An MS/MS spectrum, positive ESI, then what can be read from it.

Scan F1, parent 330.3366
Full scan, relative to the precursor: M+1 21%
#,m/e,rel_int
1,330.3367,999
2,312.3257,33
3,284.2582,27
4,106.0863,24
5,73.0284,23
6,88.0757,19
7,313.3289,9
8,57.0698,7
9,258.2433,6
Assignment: The ion is C20H44NO2+. Elutes at 8.3 min. Energy setting: 35.
Chance of each structure: 2-[hexadecyl(2-hydroxyethyl)amino]ethanol, CCCCCCCCCCCCCCCCN(CCO)CCO as [M+H]+: 0.24 | eicosanoate, CCCCCCCCCCCCCCCCCCCC(=O)O as [M+NH4]+: 0.16 | not listed: 0.60
Peaks: 330.3367 C20H44NO2+ (precursor) | 312.3257 C20H42NO+ (loss of H2O) | 258.2433 C15H32NO2+ (loss of C5H12) | 106.0863 C4H12NO2+ | 88.0757 C4H10NO+ | 73.0284 C3H5O2+ | 57.0698 C4H9+

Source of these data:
Mass spectrometer: Thermo Orbitrap Exploris 480
Sample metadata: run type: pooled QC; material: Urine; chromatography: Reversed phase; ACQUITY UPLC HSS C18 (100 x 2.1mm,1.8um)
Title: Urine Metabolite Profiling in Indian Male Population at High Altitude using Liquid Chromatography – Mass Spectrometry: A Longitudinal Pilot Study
